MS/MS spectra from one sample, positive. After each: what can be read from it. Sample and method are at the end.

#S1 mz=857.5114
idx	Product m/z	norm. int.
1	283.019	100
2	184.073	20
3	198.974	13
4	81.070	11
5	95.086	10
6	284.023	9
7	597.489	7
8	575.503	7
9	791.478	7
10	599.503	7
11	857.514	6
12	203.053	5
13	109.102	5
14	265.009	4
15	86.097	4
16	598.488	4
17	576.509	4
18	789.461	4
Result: C43H79NaO13P+; most likely C43H79O13P as [M+Na]+. No structure assigned. Retention 466 s.
Peak formulas, by exact mass: m/z 857.514 precursor | m/z 283.019 C6H13NaO9P+ | m/z 265.009 C6H11NaO8P+ | m/z 203.053 C6H12NaO6+ | m/z 184.073 C9H12O4+• | m/z 109.102 C8H13+ | m/z 95.086 C7H11+ | m/z 81.070 C6H9+

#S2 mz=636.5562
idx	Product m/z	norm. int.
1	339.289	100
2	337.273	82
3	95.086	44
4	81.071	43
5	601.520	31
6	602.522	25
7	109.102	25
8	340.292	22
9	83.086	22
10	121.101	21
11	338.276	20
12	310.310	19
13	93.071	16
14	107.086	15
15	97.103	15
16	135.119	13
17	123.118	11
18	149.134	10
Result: Level 3: DG 18:1_18:2 | C39H70O5 | [M+NH4]+. Retention 414 s.
Peak formulas, by exact mass: m/z 601.520 C39H69O4+ loss of H2O + NH3 | m/z 339.289 C21H39O3+ | m/z 337.273 C21H37O3+ | m/z 310.310 C20H40NO+ | m/z 121.101 C9H13+ | m/z 109.102 C8H13+ | m/z 107.086 C8H11+ | m/z 95.086 C7H11+ | m/z 93.071 C7H9+ | m/z 83.086 C6H11+ | m/z 81.071 C6H9+

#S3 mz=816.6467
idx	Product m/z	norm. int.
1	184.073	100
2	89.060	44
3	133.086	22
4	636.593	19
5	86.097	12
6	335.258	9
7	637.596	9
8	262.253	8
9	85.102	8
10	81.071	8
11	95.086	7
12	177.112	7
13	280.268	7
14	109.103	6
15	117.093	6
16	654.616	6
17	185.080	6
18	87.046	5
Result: Level 3: PC 38:1 | C46H90NO8P | [M+H]+. Only the total of carbons and double bonds is known. Retention 377 s.
Peak formulas, by exact mass: m/z 636.593 C40H78NO4+ loss of C6H13O4P | m/z 335.258 C21H35O3+ | m/z 262.253 C18H32N+ | m/z 184.073 C5H15NO4P+ | m/z 95.086 C7H11+ | m/z 86.097 C5H12N+ | m/z 85.102 C6H13+

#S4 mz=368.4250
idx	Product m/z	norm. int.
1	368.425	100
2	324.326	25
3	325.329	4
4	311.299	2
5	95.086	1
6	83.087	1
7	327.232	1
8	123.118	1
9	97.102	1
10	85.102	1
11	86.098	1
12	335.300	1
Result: Not annotated. Retention 383 s.

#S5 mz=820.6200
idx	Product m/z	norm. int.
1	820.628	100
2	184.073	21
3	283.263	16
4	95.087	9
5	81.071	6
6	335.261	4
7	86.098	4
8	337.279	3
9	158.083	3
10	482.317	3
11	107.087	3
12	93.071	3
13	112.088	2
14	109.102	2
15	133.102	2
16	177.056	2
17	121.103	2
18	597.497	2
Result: [M+H]+ of PC O-40:6, C48H86NO7P (rule-based lipid annotation). Retention 389 s.
Peak formulas, by exact mass: m/z 820.628 precursor | m/z 482.317 C27H47O5P+• | m/z 335.261 C24H33N+• | m/z 283.263 C18H35O2+ | m/z 184.073 C5H15NO4P+ | m/z 133.102 C10H13+ | m/z 109.102 C8H13+ | m/z 107.087 C8H11+ | m/z 93.071 C7H9+ | m/z 86.098 C5H12N+

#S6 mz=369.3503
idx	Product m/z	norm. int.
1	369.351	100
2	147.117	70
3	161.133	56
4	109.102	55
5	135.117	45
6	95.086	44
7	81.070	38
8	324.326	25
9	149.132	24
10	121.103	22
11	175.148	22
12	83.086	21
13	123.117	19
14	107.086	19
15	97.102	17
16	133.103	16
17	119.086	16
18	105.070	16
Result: Composition C27H45+; not identified further. Likely class: Steroids and steroid derivatives. Retention 446 s.
Peak formulas, by exact mass: m/z 369.351 precursor | m/z 175.148 C13H19+ loss of C14H26 | m/z 161.133 C12H17+ | m/z 149.132 C11H17+ | m/z 147.117 C11H15+ | m/z 135.117 C10H15+ | m/z 123.117 C9H15+ | m/z 119.086 C9H11+ | m/z 109.102 C8H13+ | m/z 107.086 C8H11+ | m/z 105.070 C8H9+ | m/z 97.102 C7H13+ | m/z 95.086 C7H11+ | m/z 83.086 C6H11+ | m/z 81.070 C6H9+

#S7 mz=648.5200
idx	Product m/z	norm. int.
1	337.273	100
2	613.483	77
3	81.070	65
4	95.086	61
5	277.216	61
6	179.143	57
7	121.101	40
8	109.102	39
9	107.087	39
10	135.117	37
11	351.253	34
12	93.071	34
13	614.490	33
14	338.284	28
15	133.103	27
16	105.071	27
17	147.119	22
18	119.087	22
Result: Composition C39H70NO6+; not identified further. Retention 389 s.
Peak formulas, by exact mass: m/z 614.490 C39H66O5+• | m/z 613.483 C39H65O5+ loss of H2O + NH3 | m/z 351.253 C21H35O4+ | m/z 338.284 C24H36N+ | m/z 337.273 C21H37O3+ | m/z 277.216 C18H29O2+ | m/z 179.143 C12H19O+ | m/z 135.117 C10H15+ | m/z 121.101 C9H13+ | m/z 109.102 C8H13+ | m/z 95.086 C7H11+ | m/z 93.071 C7H9+ | m/z 81.070 C6H9+

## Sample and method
Species: Zea mays
MS platform: Q-Exactive
Health: infected
Method: Q-Exactive LC-MS/MS
Study: 3D-Maize I
